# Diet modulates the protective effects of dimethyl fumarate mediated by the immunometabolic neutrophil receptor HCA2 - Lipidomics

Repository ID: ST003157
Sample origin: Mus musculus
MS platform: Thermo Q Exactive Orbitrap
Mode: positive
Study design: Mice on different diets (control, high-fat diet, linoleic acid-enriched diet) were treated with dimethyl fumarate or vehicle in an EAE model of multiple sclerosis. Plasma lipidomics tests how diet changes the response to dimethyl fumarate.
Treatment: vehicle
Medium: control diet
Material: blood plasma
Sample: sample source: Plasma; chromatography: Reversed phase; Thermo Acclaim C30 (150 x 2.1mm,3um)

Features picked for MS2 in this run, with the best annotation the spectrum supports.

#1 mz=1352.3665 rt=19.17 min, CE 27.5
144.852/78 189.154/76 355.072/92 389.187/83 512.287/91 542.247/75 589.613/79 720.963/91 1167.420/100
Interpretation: Not annotated.

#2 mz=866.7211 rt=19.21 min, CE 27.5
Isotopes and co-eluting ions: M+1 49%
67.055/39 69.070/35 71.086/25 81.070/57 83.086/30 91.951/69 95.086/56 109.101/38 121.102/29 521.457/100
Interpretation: Ion C55H96NO6+, likely [M+NH4]+ of C55H92O6; structure open. Class: Glycerolipids.
Assigned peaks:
- 67.055: C5H7+
- 69.070: C5H9+
- 71.086: C5H11+
- 81.070: C6H9+
- 83.086: C6H11+
- 95.086: C7H11+
- 109.101: C8H13+
- 121.102: C9H13+
- 521.457: C33H61O4+

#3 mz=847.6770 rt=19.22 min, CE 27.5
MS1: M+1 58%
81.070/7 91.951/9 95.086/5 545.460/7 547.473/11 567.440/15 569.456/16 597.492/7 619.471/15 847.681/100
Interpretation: Ion C53H92NaO6+, likely [M+Na]+ of C53H92O6; structure open. Class: Glycerolipids.
Assigned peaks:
- 81.070: C6H9+
- 95.086: C7H11+
- 619.471: C39H64NaO4+
- 847.681: C53H92NaO6+ precursor

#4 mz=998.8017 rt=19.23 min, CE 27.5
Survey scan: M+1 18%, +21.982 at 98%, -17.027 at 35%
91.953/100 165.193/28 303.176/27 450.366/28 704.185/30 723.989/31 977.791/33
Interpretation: No annotation.

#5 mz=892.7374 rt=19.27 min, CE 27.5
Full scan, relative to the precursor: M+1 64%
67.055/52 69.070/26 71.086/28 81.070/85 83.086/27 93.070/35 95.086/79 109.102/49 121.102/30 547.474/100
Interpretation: triacylglycerol; TG 54:8; C57H94O6; [M+NH4]+. Only the total of carbons and double bonds is known.
Assigned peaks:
- 67.055: C5H7+
- 69.070: C5H9+
- 71.086: C5H11+
- 81.070: C6H9+
- 83.086: C6H11+
- 93.070: C7H9+
- 95.086: C7H11+
- 109.102: C8H13+
- 121.102: C9H13+
- 547.474: C35H63O4+

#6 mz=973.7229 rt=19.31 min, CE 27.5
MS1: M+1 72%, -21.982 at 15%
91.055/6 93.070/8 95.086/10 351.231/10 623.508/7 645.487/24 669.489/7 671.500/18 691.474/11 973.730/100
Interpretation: Ion C63H98NaO6+, likely [M+Na]+ of C63H98O6; structure open. Class: Glycerolipids.
Assigned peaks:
- 91.055: C7H7+
- 93.070: C7H9+
- 95.086: C7H11+
- 973.730: C63H98NaO6+ precursor

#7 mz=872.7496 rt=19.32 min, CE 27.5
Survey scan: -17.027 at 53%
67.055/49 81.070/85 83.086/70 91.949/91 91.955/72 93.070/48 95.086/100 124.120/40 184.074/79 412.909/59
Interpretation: Level 3: PC O-43:1 | C51H102NO7P | [M+H]+.
Assigned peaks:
- 67.055: C5H7+
- 81.070: C6H9+
- 83.086: C6H11+
- 93.070: C7H9+
- 95.086: C7H11+
- 184.074: C5H15NO4P+

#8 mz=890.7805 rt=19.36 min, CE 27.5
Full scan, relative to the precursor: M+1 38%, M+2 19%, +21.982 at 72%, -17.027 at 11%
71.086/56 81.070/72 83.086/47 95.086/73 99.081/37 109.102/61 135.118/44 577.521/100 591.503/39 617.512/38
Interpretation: Ion C55H104NO7+, likely [M+NH4]+ of C55H100O7; structure open. Class: Glycerolipids.
Assigned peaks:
- 71.086: C5H11+
- 81.070: C6H9+
- 83.086: C6H11+
- 95.086: C7H11+
- 99.081: C6H11O+
- 109.102: C8H13+
- 135.118: C10H15+
- 577.521: C37H69O4+
- 591.503: C37H67O5+
- 617.512: C39H69O5+

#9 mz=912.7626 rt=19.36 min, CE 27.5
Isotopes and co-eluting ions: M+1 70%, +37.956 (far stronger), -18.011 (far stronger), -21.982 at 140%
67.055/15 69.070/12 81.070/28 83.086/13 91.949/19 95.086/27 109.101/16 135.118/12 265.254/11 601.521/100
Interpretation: Ion formula C55H103NNaO7+; adduct and structure open. Another ion of the same compound would help confirm this.
Assigned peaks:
- 67.055: C5H7+
- 69.070: C5H9+
- 81.070: C6H9+
- 83.086: C6H11+
- 95.086: C7H11+
- 109.101: C8H13+
- 135.118: C10H15+
- 265.254: C18H33O+

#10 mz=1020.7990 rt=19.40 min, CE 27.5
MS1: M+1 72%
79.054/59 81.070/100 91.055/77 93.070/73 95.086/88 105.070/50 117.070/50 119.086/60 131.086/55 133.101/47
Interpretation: Ion C67H106NO6+, likely [M+NH4]+ of C67H102O6; structure open. Class: Glycerolipids.
Assigned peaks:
- 79.054: C6H7+
- 81.070: C6H9+
- 91.055: C7H7+
- 93.070: C7H9+
- 95.086: C7H11+
- 105.070: C8H9+
- 117.070: C9H9+
- 119.086: C9H11+
- 131.086: C10H11+
- 133.101: C10H13+

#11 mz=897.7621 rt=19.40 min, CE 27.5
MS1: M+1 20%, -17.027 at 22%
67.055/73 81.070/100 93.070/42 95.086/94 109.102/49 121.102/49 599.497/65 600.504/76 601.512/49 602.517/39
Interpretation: Ion formula C56H101N2O6+; adduct and structure open. Another ion of the same compound would help confirm this.
Assigned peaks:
- 67.055: C5H7+
- 81.070: C6H9+
- 93.070: C7H9+
- 95.086: C7H11+
- 109.102: C8H13+
- 121.102: C9H13+
- 599.497: C34H67N2O6+
- 600.504: C38H66NO4+
- 601.512: C34H69N2O6+
- 602.517: C38H68NO4+

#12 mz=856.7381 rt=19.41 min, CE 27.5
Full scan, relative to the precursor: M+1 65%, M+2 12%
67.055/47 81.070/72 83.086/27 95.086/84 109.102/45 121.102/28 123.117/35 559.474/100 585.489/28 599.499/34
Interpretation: [M+NH4]+ of TG 51:5, C54H94O6 (rule-based lipid annotation).
Assigned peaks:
- 67.055: C5H7+
- 81.070: C6H9+
- 83.086: C6H11+
- 95.086: C7H11+
- 109.102: C8H13+
- 121.102: C9H13+
- 123.117: C9H15+
- 559.474: C36H63O4+
- 585.489: C38H65O4+

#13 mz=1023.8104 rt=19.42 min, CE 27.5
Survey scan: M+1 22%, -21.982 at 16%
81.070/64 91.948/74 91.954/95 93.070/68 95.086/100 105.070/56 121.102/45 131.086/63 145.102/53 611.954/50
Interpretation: Ion formula C66H107N2O6+; adduct and structure open. Another ion of the same compound would help confirm this.
Assigned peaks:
- 81.070: C6H9+
- 93.070: C7H9+
- 95.086: C7H11+
- 105.070: C8H9+
- 121.102: C9H13+
- 131.086: C10H11+
- 145.102: C11H13+

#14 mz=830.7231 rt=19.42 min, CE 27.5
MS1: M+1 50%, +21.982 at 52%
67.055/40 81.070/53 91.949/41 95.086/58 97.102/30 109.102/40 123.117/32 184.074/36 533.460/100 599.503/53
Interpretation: Lipid: TG 49:4 (C52H92O6, [M+NH4]+).
Assigned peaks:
- 67.055: C5H7+
- 81.070: C6H9+
- 95.086: C7H11+
- 97.102: C7H13+
- 109.102: C8H13+
- 123.117: C9H15+
- 533.460: C34H61O4+
- 599.503: C39H67O4+

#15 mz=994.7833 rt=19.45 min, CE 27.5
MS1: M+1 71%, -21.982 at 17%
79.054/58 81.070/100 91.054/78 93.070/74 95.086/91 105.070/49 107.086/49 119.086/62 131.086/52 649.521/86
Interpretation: Best ion formula, uncertain: C65H104NO6+.
Assigned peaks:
- 79.054: C6H7+
- 81.070: C6H9+
- 91.054: C7H7+
- 93.070: C7H9+
- 95.086: C7H11+
- 105.070: C8H9+
- 107.086: C8H11+
- 119.086: C9H11+
- 131.086: C10H11+
- 649.521: C43H69O4+

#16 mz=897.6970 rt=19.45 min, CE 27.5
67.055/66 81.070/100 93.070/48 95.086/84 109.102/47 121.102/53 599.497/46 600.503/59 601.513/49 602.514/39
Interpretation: Best ion formula, uncertain: C57H94NaO6+.
Assigned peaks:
- 67.055: C5H7+
- 81.070: C6H9+
- 93.070: C7H9+
- 95.086: C7H11+
- 109.102: C8H13+
- 121.102: C9H13+

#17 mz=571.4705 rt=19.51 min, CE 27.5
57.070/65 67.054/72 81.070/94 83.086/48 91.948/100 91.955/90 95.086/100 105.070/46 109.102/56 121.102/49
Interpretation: Ion formula C37H63O4+; adduct and structure open. Class: Glycerolipids.
Assigned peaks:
- 57.070: C4H9+
- 67.054: C5H7+
- 81.070: C6H9+
- 83.086: C6H11+
- 95.086: C7H11+
- 105.070: C8H9+
- 109.102: C8H13+
- 121.102: C9H13+

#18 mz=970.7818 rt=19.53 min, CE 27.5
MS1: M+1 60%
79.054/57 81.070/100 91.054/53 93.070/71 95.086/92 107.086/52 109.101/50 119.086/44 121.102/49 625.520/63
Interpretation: [M+NH4]+ of TG 60:11, C63H100O6 (rule-based lipid annotation).
Assigned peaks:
- 79.054: C6H7+
- 81.070: C6H9+
- 91.054: C7H7+
- 93.070: C7H9+
- 95.086: C7H11+
- 107.086: C8H11+
- 109.101: C8H13+
- 119.086: C9H11+
- 121.102: C9H13+
- 625.520: C41H69O4+

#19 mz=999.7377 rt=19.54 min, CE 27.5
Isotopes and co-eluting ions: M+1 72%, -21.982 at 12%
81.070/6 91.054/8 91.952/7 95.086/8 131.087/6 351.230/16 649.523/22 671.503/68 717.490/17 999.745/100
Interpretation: Ion C65H100NaO6+, likely [M+Na]+ of C65H100O6; structure open. Class: Glycerolipids.
Assigned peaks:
- 81.070: C6H9+
- 91.054: C7H7+
- 95.086: C7H11+
- 131.087: C10H11+
- 999.745: C65H100NaO6+ precursor

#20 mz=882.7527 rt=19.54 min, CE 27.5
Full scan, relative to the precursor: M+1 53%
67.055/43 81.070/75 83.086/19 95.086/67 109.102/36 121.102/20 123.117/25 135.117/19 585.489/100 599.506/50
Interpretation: Level 3: TG 53:6 | C56H96O6 | [M+NH4]+. Sum composition; the individual chains are not resolved.
Assigned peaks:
- 67.055: C5H7+
- 81.070: C6H9+
- 83.086: C6H11+
- 95.086: C7H11+
- 109.102: C8H13+
- 121.102: C9H13+
- 123.117: C9H15+
- 135.117: C10H15+
- 585.489: C38H65O4+
- 599.506: C39H67O4+

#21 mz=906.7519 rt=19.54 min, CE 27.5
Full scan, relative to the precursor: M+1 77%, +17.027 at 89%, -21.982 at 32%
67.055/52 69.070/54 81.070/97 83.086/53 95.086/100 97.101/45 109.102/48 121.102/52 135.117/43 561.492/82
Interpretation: Level 3: TG 55:8 | C58H96O6 | [M+NH4]+.
Assigned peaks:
- 67.055: C5H7+
- 69.070: C5H9+
- 81.070: C6H9+
- 83.086: C6H11+
- 95.086: C7H11+
- 97.101: C7H13+
- 109.102: C8H13+
- 121.102: C9H13+
- 135.117: C10H15+
- 561.492: C36H65O4+

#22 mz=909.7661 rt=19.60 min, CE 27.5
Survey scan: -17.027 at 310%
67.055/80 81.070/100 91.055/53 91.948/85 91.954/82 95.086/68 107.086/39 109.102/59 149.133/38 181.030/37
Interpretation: Ion formula C57H101N2O6+; adduct and structure open. Another ion of the same compound would help confirm this.
Assigned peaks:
- 67.055: C5H7+
- 81.070: C6H9+
- 91.055: C7H7+
- 95.086: C7H11+
- 107.086: C8H11+
- 109.102: C8H13+
- 149.133: C11H17+

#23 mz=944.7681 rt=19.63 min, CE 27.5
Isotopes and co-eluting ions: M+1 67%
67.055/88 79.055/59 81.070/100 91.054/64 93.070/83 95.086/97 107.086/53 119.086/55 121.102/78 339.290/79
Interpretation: Ion formula C61H102NO6+; adduct and structure open. Class: Glycerolipids.
Assigned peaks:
- 67.055: C5H7+
- 79.055: C6H7+
- 81.070: C6H9+
- 91.054: C7H7+
- 93.070: C7H9+
- 95.086: C7H11+
- 107.086: C8H11+
- 119.086: C9H11+
- 121.102: C9H13+
- 339.290: C21H39O3+

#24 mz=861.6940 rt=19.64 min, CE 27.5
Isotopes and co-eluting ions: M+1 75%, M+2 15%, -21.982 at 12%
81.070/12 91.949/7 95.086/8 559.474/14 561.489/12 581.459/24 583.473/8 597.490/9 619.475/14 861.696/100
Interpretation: Ion C54H94NaO6+, likely [M+Na]+ of C54H94O6; structure open. Class: Glycerolipids.
Assigned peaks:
- 81.070: C6H9+
- 95.086: C7H11+
- 619.475: C39H64NaO4+
- 861.696: C54H94NaO6+ precursor

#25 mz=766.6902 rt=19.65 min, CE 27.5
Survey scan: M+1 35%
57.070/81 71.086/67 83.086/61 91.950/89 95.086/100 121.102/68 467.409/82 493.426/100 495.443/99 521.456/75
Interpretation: Ion formula C47H92NO6+; adduct and structure open. Class: Glycerolipids.
Assigned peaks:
- 57.070: C4H9+
- 71.086: C5H11+
- 83.086: C6H11+
- 95.086: C7H11+
- 121.102: C9H13+
- 467.409: C29H55O4+
- 493.426: C31H57O4+
- 495.443: C31H59O4+
- 521.456: C33H61O4+

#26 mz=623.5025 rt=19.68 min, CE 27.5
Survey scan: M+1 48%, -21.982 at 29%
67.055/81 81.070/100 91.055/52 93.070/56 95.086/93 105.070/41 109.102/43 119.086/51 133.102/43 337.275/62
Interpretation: Ion formula C41H67O4+; adduct and structure open. Class: Glycerolipids.
Assigned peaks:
- 67.055: C5H7+
- 81.070: C6H9+
- 91.055: C7H7+
- 93.070: C7H9+
- 95.086: C7H11+
- 105.070: C8H9+
- 109.102: C8H13+
- 119.086: C9H11+
- 133.102: C10H13+
- 337.275: C21H37O3+

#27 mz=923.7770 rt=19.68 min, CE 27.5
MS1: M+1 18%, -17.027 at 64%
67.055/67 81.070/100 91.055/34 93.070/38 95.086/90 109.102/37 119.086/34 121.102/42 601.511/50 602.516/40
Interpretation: Ion formula C58H103N2O6+; adduct and structure open. Another ion of the same compound would help confirm this.
Assigned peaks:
- 67.055: C5H7+
- 81.070: C6H9+
- 91.055: C7H7+
- 93.070: C7H9+
- 95.086: C7H11+
- 109.102: C8H13+
- 119.086: C9H11+
- 121.102: C9H13+
- 602.516: C38H68NO4+

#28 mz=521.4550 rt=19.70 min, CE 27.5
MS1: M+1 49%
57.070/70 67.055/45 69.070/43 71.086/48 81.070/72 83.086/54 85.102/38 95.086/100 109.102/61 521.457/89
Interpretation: Ion C33H61O4+, likely [M+H-H2O]+ of C33H62O5; structure open. Class: Glycerolipids.
Assigned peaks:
- 57.070: C4H9+
- 67.055: C5H7+
- 69.070: C5H9+
- 71.086: C5H11+
- 81.070: C6H9+
- 83.086: C6H11+
- 85.102: C6H13+
- 95.086: C7H11+
- 109.102: C8H13+
- 521.457: C33H61O4+ precursor

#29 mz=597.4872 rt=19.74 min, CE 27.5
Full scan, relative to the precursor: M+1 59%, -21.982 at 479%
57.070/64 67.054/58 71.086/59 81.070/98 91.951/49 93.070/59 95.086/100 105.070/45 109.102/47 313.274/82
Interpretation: Ion formula C39H65O4+; adduct and structure open.
Assigned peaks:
- 57.070: C4H9+
- 67.054: C5H7+
- 71.086: C5H11+
- 81.070: C6H9+
- 93.070: C7H9+
- 95.086: C7H11+
- 105.070: C8H9+
- 109.102: C8H13+
- 313.274: C19H37O3+

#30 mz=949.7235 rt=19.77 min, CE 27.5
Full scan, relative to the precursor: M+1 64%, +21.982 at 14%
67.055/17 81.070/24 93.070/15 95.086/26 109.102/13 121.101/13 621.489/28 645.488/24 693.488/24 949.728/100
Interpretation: Best ion formula, uncertain: C61H98NaO6+.
Assigned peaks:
- 67.055: C5H7+
- 81.070: C6H9+
- 93.070: C7H9+
- 95.086: C7H11+
- 109.102: C8H13+
- 121.101: C9H13+
- 693.488: C45H66NaO4+
- 949.728: C61H98NaO6+ precursor

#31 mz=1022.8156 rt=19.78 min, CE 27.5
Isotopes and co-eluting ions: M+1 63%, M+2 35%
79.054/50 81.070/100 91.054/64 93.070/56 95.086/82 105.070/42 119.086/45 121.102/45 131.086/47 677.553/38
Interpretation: Best ion formula, uncertain: C67H108NO6+.
Assigned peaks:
- 79.054: C6H7+
- 81.070: C6H9+
- 91.054: C7H7+
- 93.070: C7H9+
- 95.086: C7H11+
- 105.070: C8H9+
- 119.086: C9H11+
- 121.102: C9H13+
- 131.086: C10H11+
- 677.553: C45H73O4+

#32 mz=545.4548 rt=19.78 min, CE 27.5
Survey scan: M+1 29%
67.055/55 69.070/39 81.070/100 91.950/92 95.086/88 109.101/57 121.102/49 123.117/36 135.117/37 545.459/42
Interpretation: Ion formula C33H62NaO4+; adduct and structure open. Another ion of the same compound would help confirm this.
Assigned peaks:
- 67.055: C5H7+
- 69.070: C5H9+
- 81.070: C6H9+
- 95.086: C7H11+
- 109.101: C8H13+
- 121.102: C9H13+
- 123.117: C9H15+
- 135.117: C10H15+
- 545.459: C33H62NaO4+ precursor

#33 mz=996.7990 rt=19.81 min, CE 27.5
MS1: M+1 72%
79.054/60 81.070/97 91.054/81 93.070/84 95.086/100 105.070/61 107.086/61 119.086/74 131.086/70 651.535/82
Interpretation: Lipid: TG 62:12 (C65H102O6, [M+NH4]+).
Assigned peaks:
- 79.054: C6H7+
- 81.070: C6H9+
- 91.054: C7H7+
- 93.070: C7H9+
- 95.086: C7H11+
- 105.070: C8H9+
- 107.086: C8H11+
- 119.086: C9H11+
- 131.086: C10H11+
- 651.535: C43H71O4+

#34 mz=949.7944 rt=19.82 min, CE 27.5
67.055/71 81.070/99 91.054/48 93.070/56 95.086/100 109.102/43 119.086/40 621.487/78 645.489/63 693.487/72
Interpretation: Ion formula C60H105N2O6+; adduct and structure open. Another ion of the same compound would help confirm this.
Assigned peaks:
- 67.055: C5H7+
- 81.070: C6H9+
- 91.054: C7H7+
- 93.070: C7H9+
- 95.086: C7H11+
- 109.102: C8H13+
- 119.086: C9H11+
- 645.489: C38H65N2O6+

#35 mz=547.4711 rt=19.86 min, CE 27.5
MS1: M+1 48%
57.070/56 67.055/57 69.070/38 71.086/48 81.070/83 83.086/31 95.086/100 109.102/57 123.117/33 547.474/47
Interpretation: Ion formula C35H63O4+; adduct and structure open. Class: Glycerolipids.
Assigned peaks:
- 57.070: C4H9+
- 67.055: C5H7+
- 69.070: C5H9+
- 71.086: C5H11+
- 81.070: C6H9+
- 83.086: C6H11+
- 95.086: C7H11+
- 109.102: C8H13+
- 123.117: C9H15+
- 547.474: C35H63O4+ precursor

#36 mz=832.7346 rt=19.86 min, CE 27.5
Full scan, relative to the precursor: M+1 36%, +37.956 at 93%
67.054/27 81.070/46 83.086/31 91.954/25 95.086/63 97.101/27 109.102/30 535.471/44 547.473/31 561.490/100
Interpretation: triacylglycerol; TG 49:3; C52H94O6; [M+NH4]+. Only the total of carbons and double bonds is known.
Assigned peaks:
- 67.054: C5H7+
- 81.070: C6H9+
- 83.086: C6H11+
- 95.086: C7H11+
- 97.101: C7H13+
- 109.102: C8H13+
- 535.471: C34H63O4+
- 547.473: C35H63O4+
- 561.490: C36H65O4+

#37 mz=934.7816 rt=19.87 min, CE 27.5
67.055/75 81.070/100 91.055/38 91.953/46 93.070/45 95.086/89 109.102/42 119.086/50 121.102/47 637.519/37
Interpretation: Level 3: TG 57:8 | C60H100O6 | [M+NH4]+. Sum composition; the individual chains are not resolved.
Assigned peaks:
- 67.055: C5H7+
- 81.070: C6H9+
- 91.055: C7H7+
- 93.070: C7H9+
- 95.086: C7H11+
- 109.102: C8H13+
- 119.086: C9H11+
- 121.102: C9H13+
- 637.519: C42H69O4+

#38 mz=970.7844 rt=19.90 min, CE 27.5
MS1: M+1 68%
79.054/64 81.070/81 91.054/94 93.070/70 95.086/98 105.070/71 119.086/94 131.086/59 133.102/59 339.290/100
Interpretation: Ion formula C63H104NO6+; adduct and structure open. Class: Glycerolipids.
Assigned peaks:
- 79.054: C6H7+
- 81.070: C6H9+
- 91.054: C7H7+
- 93.070: C7H9+
- 95.086: C7H11+
- 105.070: C8H9+
- 119.086: C9H11+
- 131.086: C10H11+
- 133.102: C10H13+
- 339.290: C21H39O3+
